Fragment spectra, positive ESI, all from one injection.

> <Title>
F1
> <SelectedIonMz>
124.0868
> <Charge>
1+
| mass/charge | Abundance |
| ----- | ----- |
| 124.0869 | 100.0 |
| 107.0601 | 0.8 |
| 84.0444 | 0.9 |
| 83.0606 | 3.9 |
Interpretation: Composition C6H10N3+; not identified further. Confidence 1.00. tR 5.2 min.
Assigned peaks: 83.0606: C4H7N2+ (C2H3N lost); 107.0601: C6H7N2+ (NH3 lost); 124.0869: C6H10N3+ precursor

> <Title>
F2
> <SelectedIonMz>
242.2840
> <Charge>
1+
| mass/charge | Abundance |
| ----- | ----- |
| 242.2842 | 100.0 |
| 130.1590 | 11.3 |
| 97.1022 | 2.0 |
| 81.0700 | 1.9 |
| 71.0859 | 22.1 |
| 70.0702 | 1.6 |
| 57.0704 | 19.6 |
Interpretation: Composition C16H36N+; not identified further. Class: Organonitrogen compounds. Confidence 1.00. tR 10.3 min.
Assigned peaks: 57.0704: C4H9+; 71.0859: C5H11+; 97.1022: C7H13+; 130.1590: C8H20N+; 242.2842: C16H36N+ precursor

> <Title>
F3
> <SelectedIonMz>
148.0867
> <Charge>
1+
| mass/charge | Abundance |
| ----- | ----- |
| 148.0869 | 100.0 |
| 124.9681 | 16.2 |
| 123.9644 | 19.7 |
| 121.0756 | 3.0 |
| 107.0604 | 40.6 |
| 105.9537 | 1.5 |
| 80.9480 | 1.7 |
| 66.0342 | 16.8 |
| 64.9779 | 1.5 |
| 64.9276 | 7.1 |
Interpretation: Composition C8H10N3+; not identified further. Confidence 1.00. tR 5.8 min.
Assigned peaks: 66.0342: C4H4N+ (C4H6N2 lost); 107.0604: C6H7N2+ (C2H3N lost); 121.0756: C7H9N2+ (HCN lost); 148.0869: C8H10N3+ precursor

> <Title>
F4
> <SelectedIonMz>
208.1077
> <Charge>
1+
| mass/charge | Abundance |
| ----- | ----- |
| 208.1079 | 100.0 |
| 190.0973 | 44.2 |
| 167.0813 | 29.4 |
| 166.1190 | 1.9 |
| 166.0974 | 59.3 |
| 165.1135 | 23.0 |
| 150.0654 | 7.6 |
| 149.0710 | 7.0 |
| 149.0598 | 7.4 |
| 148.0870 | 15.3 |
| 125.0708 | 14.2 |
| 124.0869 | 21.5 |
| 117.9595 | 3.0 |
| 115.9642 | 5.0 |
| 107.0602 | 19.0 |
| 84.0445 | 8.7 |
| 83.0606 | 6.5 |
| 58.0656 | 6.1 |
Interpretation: Composition C10H14N3O2+; not identified further. Confidence 1.00. tR 5.8 min.
Assigned peaks: 58.0656: C3H8N+; 83.0606: C4H7N2+; 84.0445: C4H6NO+; 107.0602: C6H7N2+; 124.0869: C6H10N3+ (C4H4O2 lost); 125.0708: C6H9N2O+ (C4H5NO lost); 148.0870: C8H10N3+ (C2H4O2 lost); 149.0598: C9H9O2+ (CH5N3 lost); 149.0710: C8H9N2O+ (C2H5NO lost); 150.0654: C7H8N3O+ (C3H6O lost); 166.0974: C8H12N3O+ (C2H2O lost); 167.0813: C8H11N2O2+ (C2H3N lost); 190.0973: C10H12N3O+ (H2O lost); 208.1079: C10H14N3O2+ precursor

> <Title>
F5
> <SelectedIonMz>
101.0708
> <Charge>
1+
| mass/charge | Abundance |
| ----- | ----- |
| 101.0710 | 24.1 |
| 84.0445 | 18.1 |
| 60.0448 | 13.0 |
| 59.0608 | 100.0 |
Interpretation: Ion C4H9N2O+, likely [M+H]+ of C4H8N2O; structure open. Class: Carboxylic acids and derivatives. Confidence 0.81. tR 5.8 min.
Chance of each structure for C4H8N2O [M+H]+: N-(1-aminoethylidene)acetamide, CC(=O)N=C(C)N (10%); N-(methyliminomethyl)acetamide, CN=CNC(C)=O (5%); none of these (85%)
Assigned peaks: 59.0608: C2H7N2+ (C2H2O lost); 60.0448: C2H6NO+ (C2H3N lost); 84.0445: C4H6NO+ (NH3 lost); 101.0710: C4H9N2O+ precursor

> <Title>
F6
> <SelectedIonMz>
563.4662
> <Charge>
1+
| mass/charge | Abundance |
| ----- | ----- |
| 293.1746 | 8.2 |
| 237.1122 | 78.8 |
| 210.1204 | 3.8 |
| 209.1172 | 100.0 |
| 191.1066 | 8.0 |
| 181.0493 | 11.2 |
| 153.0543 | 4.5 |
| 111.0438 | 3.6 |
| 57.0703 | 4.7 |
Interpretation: Composition C35H63O5+; not identified further. Confidence 0.98. tR 3.9 min.
Assigned peaks: 57.0703: C4H9+; 153.0543: C8H9O3+; 181.0493: C9H9O4+; 191.1066: C12H15O2+; 209.1172: C12H17O3+; 237.1122: C13H17O4+; 293.1746: C17H25O4+

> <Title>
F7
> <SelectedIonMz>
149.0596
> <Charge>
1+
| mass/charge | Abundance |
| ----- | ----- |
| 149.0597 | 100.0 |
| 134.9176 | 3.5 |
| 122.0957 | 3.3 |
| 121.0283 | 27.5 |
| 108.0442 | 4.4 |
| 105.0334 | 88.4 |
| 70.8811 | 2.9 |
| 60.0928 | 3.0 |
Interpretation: Ion C9H9O2+, likely [M+H]+ of C9H8O2; structure open. Confidence 0.96. tR 10.5 min.
Chance of each structure for C9H8O2 [M+H]+: Vinyl benzoate, C=COC(=O)c1ccccc1 (41%); 2H-1,5-benzodioxepine, C1=COc2ccccc2OC1 (6%); none of these (53%)
Assigned peaks: 105.0334: C7H5O+ (C2H4O lost); 121.0283: C7H5O2+ (C2H4 lost); 149.0597: C9H9O2+ precursor

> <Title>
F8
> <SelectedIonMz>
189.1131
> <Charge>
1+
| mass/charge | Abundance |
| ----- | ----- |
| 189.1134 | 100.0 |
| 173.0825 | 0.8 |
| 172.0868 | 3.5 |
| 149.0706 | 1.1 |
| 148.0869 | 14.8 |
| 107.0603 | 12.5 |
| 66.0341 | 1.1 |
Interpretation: Composition C10H13N4+; not identified further. May be an in-source fragment. Confidence 0.99. tR 5.8 min.
Assigned peaks: 66.0341: C4H4N+; 107.0603: C6H7N2+ (C4H6N2 lost); 148.0869: C8H10N3+ (C2H3N lost); 172.0868: C10H10N3+ (NH3 lost); 173.0825: C9H9N4+ (CH4 lost); 189.1134: C10H13N4+ precursor

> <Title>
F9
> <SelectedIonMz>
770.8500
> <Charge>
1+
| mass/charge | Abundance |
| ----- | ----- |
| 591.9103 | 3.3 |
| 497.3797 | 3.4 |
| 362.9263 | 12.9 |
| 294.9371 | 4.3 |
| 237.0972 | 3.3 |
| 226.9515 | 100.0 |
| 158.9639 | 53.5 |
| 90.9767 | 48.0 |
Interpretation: Unknown. tR 5.7 min.

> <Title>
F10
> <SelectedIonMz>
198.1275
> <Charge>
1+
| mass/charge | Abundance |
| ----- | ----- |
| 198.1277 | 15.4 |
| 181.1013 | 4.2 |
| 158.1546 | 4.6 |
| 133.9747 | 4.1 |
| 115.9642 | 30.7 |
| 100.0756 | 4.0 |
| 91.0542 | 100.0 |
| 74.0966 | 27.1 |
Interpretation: Composition C14H16N+; not identified further. Class: Benzene and substituted derivatives. Confidence 1.00. tR 3.8 min.
Assigned peaks: 91.0542: C7H7+; 181.1013: C14H13+ (NH3 lost); 198.1277: C14H16N+ precursor

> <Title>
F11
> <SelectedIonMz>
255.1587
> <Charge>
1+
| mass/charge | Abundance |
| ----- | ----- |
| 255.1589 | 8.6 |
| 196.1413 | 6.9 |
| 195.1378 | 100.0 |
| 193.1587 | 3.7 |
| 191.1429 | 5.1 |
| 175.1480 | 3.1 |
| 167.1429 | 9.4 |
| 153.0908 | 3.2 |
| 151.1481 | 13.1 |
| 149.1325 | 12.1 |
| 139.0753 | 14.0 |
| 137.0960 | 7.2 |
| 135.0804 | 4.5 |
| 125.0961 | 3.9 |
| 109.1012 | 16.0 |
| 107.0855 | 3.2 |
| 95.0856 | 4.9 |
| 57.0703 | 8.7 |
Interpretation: Composition C14H23O4+; not identified further. Confidence 0.99. tR 10.3 min.
Assigned peaks: 57.0703: C4H9+; 95.0856: C7H11+; 109.1012: C8H13+; 135.0804: C9H11O+; 137.0960: C9H13O+; 139.0753: C8H11O2+; 149.1325: C11H17+; 151.1481: C11H19+; 167.1429: C11H19O+ (C3H4O3 lost); 191.1429: C13H19O+ (CH2O2 + H2O lost); 195.1378: C12H19O2+ (C2H4O2 lost); 255.1589: C14H23O4+ precursor

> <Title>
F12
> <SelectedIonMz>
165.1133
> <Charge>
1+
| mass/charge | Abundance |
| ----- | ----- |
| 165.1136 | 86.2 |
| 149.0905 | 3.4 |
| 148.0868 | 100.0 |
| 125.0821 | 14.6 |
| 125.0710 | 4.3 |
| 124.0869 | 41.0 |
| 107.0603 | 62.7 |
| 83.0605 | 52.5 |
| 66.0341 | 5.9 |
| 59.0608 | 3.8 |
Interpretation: Composition C8H13N4+; not identified further. Confidence 1.00. tR 5.8 min.
Assigned peaks: 66.0341: C4H4N+ (C4H9N3 lost); 83.0605: C4H7N2+ (C4H6N2 lost); 107.0603: C6H7N2+ (C2H6N2 lost); 124.0869: C6H10N3+ (C2H3N lost); 125.0821: C5H9N4+ (C3H4 lost); 148.0868: C8H10N3+ (NH3 lost); 165.1136: C8H13N4+ precursor

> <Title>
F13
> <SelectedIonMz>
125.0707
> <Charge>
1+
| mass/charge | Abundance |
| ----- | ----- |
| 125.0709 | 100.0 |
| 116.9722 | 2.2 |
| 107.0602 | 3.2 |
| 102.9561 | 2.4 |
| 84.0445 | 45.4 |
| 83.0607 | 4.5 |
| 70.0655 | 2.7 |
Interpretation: Composition C6H9N2O+; not identified further. Confidence 1.00. tR 10.7 min.
Assigned peaks: 70.0655: C4H8N+ (C2HNO lost); 83.0607: C4H7N2+ (C2H2O lost); 84.0445: C4H6NO+ (C2H3N lost); 107.0602: C6H7N2+ (H2O lost); 125.0709: C6H9N2O+ precursor

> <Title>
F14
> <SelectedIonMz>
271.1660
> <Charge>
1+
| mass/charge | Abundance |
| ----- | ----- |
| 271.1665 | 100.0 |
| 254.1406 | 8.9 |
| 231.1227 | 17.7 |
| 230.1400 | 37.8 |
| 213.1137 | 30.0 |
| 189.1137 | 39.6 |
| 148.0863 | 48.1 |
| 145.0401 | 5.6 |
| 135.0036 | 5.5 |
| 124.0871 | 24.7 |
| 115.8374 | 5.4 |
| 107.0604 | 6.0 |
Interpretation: Composition C14H19N6+; not identified further. Another ion of the same compound would help confirm this. Confidence 0.98. tR 5.9 min.
Assigned peaks: 107.0604: C6H7N2+; 124.0871: C6H10N3+; 148.0863: C8H10N3+; 189.1137: C10H13N4+ (C4H6N2 lost); 213.1137: C12H13N4+ (C2H6N2 lost); 230.1400: C12H16N5+ (C2H3N lost); 254.1406: C14H16N5+ (NH3 lost); 271.1665: C14H19N6+ precursor

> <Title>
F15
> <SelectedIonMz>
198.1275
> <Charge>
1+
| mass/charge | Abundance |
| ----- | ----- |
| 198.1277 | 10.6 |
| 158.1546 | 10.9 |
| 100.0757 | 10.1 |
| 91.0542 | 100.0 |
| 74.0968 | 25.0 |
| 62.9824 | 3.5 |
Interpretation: Composition C14H16N+; not identified further. Class: Benzene and substituted derivatives. Confidence 1.00. tR 4.8 min.
Assigned peaks: 91.0542: C7H7+; 198.1277: C14H16N+ precursor

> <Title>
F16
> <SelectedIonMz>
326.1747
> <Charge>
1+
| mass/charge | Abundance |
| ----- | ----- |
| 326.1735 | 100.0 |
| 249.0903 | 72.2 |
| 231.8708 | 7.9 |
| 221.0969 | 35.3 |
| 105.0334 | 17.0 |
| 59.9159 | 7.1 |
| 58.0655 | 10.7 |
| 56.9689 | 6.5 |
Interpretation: Composition C20H24NO3+; not identified further. Confidence 1.00. tR 10.0 min.
Assigned peaks: 58.0655: C3H8N+; 105.0334: C7H5O+; 221.0969: C16H13O+; 249.0903: C17H13O2+ (C3H11NO lost); 326.1735: C20H24NO3+ precursor

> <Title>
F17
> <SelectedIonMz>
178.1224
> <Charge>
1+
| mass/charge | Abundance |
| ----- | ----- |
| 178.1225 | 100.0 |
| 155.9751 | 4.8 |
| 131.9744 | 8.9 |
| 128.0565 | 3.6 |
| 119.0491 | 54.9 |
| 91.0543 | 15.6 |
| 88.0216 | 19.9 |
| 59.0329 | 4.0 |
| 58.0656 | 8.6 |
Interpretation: Composition C11H16NO+; not identified further. Confidence 1.00. tR 9.7 min.
Chance of each structure for C11H16NO [M]+: trimethyl(phenacyl)azanium, C[N+](C)(C)CC(=O)c1ccccc1 (23%); (3-formylphenyl)methyl-trimethylazanium, C[N+](C)(C)Cc1cccc(C=O)c1 (18%); (2-formylphenyl)methyl-trimethylazanium, C[N+](C)(C)Cc1ccccc1C=O (17%); (4-formylphenyl)methyl-trimethylazanium, C[N+](C)(C)Cc1ccc(C=O)cc1 (4%); none of these (38%)
Assigned peaks: 58.0656: C3H8N+; 91.0543: C7H7+ (C4H9NO lost); 119.0491: C8H7O+ (C3H9N lost); 178.1225: C11H16NO+ precursor

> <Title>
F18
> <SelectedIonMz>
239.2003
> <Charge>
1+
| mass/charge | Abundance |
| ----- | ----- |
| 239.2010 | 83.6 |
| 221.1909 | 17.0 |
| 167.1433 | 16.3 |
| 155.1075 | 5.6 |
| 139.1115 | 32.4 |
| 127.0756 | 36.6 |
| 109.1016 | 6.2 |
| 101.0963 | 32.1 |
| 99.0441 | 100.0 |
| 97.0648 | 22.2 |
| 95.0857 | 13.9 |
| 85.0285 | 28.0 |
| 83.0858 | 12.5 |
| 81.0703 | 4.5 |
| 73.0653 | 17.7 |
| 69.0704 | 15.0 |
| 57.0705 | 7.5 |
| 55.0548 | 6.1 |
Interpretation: Composition C15H27O2+; not identified further. Confidence 1.00. tR 10.6 min.
Assigned peaks: 55.0548: C4H7+; 57.0705: C4H9+; 69.0704: C5H9+; 73.0653: C4H9O+; 81.0703: C6H9+; 83.0858: C6H11+; 85.0285: C4H5O2+; 95.0857: C7H11+; 97.0648: C6H9O+; 99.0441: C5H7O2+; 101.0963: C6H13O+; 109.1016: C8H13+; 127.0756: C7H11O2+; 139.1115: C9H15O+; 155.1075: C9H15O2+ (C6H12 lost); 167.1433: C11H19O+ (C4H8O lost); 221.1909: C15H25O+ (H2O lost); 239.2010: C15H27O2+ precursor

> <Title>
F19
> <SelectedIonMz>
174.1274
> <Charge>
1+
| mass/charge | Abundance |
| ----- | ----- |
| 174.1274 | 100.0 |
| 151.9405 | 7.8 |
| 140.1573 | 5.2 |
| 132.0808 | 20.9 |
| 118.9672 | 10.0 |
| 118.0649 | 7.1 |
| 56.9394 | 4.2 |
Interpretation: Composition C12H16N+; not identified further. Confidence 1.00. tR 10.4 min.
Chance of each structure for C12H15N [M+H]+: 2,2,4-Trimethyl-1,2-dihydroquinoline, CC1=CC(C)(C)Nc2ccccc21 (37%); none of these (63%)
Assigned peaks: 118.0649: C8H8N+ (C4H8 lost); 132.0808: C9H10N+ (C3H6 lost); 174.1274: C12H16N+ precursor

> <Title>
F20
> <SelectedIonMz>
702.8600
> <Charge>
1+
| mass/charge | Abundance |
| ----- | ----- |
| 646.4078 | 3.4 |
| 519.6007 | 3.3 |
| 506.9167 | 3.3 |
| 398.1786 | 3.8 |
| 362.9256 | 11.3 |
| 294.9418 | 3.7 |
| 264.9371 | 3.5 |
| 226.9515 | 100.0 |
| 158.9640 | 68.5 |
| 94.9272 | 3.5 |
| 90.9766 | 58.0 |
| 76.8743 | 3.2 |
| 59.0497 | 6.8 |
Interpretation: Not annotated. tR 4.4 min.

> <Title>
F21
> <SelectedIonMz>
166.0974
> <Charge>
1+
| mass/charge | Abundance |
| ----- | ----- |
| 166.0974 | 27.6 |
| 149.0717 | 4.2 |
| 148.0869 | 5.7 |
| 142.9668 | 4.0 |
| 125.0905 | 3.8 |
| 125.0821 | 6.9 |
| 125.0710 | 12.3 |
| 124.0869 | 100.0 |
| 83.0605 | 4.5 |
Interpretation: Composition C8H12N3O+; not identified further. Confidence 0.99. tR 5.7 min.
Assigned peaks: 83.0605: C4H7N2+ (C4H5NO lost); 124.0869: C6H10N3+ (C2H2O lost); 125.0710: C6H9N2O+ (C2H3N lost); 148.0869: C8H10N3+ (H2O lost); 149.0717: C8H9N2O+ (NH3 lost); 166.0974: C8H12N3O+ precursor

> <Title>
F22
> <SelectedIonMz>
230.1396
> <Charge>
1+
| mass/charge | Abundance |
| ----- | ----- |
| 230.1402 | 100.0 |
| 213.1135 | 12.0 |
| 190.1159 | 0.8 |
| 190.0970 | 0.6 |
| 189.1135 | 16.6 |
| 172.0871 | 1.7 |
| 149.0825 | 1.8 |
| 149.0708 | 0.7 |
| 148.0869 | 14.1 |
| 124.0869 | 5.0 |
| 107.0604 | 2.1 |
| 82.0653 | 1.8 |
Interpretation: Composition C12H16N5+; not identified further. Class: Diazines. Confidence 1.00. tR 5.8 min.
Assigned peaks: 82.0653: C5H8N+; 107.0604: C6H7N2+; 124.0869: C6H10N3+; 148.0869: C8H10N3+ (C4H6N2 lost); 149.0825: C7H9N4+ (C5H7N lost); 172.0871: C10H10N3+ (C2H6N2 lost); 189.1135: C10H13N4+ (C2H3N lost); 213.1135: C12H13N4+ (NH3 lost); 230.1402: C12H16N5+ precursor

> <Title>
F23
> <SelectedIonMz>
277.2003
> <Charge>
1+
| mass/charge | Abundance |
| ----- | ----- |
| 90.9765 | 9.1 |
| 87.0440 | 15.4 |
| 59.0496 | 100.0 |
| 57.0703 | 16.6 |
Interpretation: Ion C14H29O5+, likely [M+H]+ of C14H28O5; structure open. Confidence 0.98. tR 10.5 min.
Assigned peaks: 57.0703: C4H9+; 59.0496: C3H7O+; 87.0440: C4H7O2+

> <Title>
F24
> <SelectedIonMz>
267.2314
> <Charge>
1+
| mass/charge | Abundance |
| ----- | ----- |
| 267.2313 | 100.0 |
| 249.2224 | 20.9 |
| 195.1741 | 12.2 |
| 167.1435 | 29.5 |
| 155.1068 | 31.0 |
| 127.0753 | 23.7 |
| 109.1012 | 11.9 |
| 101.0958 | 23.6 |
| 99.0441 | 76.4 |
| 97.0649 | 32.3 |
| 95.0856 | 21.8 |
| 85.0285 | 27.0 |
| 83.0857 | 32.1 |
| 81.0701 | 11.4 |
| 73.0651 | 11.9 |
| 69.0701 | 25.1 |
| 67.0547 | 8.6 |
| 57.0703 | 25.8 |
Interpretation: Composition C17H31O2+; not identified further. Confidence 0.99. tR 10.7 min.
Assigned peaks: 57.0703: C4H9+; 67.0547: C5H7+; 69.0701: C5H9+; 73.0651: C4H9O+; 81.0701: C6H9+; 83.0857: C6H11+; 85.0285: C4H5O2+; 95.0856: C7H11+; 97.0649: C6H9O+; 99.0441: C5H7O2+; 101.0958: C6H13O+; 109.1012: C8H13+; 127.0753: C7H11O2+; 155.1068: C9H15O2+; 167.1435: C11H19O+; 195.1741: C13H23O+ (C4H8O lost); 249.2224: C17H29O+ (H2O lost); 267.2313: C17H31O2+ precursor

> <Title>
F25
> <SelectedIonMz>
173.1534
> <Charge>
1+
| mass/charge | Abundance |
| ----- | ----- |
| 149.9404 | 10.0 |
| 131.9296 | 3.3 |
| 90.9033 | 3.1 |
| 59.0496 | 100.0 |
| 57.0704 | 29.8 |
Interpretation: Ion C10H21O2+, likely [M+H]+ of C10H20O2; structure open. Confidence 0.98. tR 10.3 min.
Chance of each structure for C10H20O2 [M+H]+: Heptanal propyleneglycol acetal, CCCCCCC1OCC(C)O1 (26%); none of these (74%)
Assigned peaks: 57.0704: C4H9+; 59.0496: C3H7O+

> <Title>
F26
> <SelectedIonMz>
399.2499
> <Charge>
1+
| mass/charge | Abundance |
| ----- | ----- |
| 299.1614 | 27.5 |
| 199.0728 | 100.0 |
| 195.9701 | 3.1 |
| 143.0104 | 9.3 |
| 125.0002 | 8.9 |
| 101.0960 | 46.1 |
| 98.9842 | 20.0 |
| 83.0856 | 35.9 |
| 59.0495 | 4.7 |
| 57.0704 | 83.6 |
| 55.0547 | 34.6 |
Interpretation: [M+H]+ of C18H39O7P: Tri(butoxyethyl)phosphate, CCCCOCCOP(=O)(OCCOCCCC)OCCOCCCC, or an isomer much like it. Class: Organic phosphoric acids and derivatives. Confidence 0.96. tR 10.6 min.
Chance of each structure for C18H39O7P [M+H]+: Tri(butoxyethyl)phosphate, CCCCOCCOP(=O)(OCCOCCCC)OCCOCCCC (48%); none of these (52%)
Assigned peaks: 55.0547: C4H7+; 57.0704: C4H9+; 59.0495: C3H7O+; 83.0856: C6H11+; 98.9842: H4O4P+; 101.0960: C6H13O+; 125.0002: C2H6O4P+; 143.0104: C2H8O5P+; 199.0728: C6H16O5P+; 299.1614: C12H28O6P+

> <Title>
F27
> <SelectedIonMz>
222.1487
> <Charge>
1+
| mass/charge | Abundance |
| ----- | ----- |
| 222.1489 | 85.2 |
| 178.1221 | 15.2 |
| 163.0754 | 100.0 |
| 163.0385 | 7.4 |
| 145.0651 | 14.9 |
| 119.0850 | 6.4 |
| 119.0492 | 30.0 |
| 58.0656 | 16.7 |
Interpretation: Composition C13H20NO2+; not identified further. Confidence 1.00. tR 9.8 min.
Assigned peaks: 58.0656: C3H8N+; 119.0492: C8H7O+; 119.0850: C9H11+; 145.0651: C10H9O+ (C3H11NO lost); 163.0754: C10H11O2+ (C3H9N lost); 178.1221: C11H16NO+ (C2H4O lost); 222.1489: C13H20NO2+ precursor

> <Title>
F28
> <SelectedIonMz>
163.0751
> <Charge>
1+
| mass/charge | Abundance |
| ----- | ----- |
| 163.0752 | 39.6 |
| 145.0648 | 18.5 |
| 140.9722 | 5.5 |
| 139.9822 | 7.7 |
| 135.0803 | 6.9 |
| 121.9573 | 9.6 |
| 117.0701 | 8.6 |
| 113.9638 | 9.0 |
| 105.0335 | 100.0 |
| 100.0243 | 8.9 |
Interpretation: Composition C10H11O2+; not identified further. Confidence 1.00. tR 10.3 min.
Chance of each structure for C10H10O2 [M+H]+: Allyl benzoate, C=CCOC(=O)c1ccccc1 (29%); Benzoylacetone, CC(=O)CC(=O)c1ccccc1 (17%); none of these (54%)
Assigned peaks: 105.0335: C7H5O+ (C3H6O lost); 117.0701: C9H9+ (CH2O2 lost); 135.0803: C9H11O+ (CO lost); 145.0648: C10H9O+ (H2O lost); 163.0752: C10H11O2+ precursor

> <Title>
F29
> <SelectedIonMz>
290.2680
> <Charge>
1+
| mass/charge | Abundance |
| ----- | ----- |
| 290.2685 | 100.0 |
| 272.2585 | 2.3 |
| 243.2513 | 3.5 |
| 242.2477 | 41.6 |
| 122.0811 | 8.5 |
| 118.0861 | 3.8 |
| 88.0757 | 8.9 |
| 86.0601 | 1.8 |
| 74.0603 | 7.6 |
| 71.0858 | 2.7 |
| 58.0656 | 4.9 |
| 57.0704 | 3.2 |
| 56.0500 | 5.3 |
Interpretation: Composition C16H36NO3+; not identified further. Class: Organonitrogen compounds. Confidence 0.99. tR 10.3 min.
Assigned peaks: 56.0500: C3H6N+; 57.0704: C4H9+; 58.0656: C3H8N+; 71.0858: C5H11+; 74.0603: C3H8NO+; 86.0601: C4H8NO+; 88.0757: C4H10NO+; 118.0861: C5H12NO2+; 122.0811: C4H12NO3+; 242.2477: C15H32NO+ (CH4O2 lost); 272.2585: C16H34NO2+ (H2O lost); 290.2685: C16H36NO3+ precursor

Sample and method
Instrument: Q Exactive
Run details: run type: blank
Project: ONR Primary - Rat - fecal
Tags: ONR, Stool, metabolomics, sleep, GNPS
Repository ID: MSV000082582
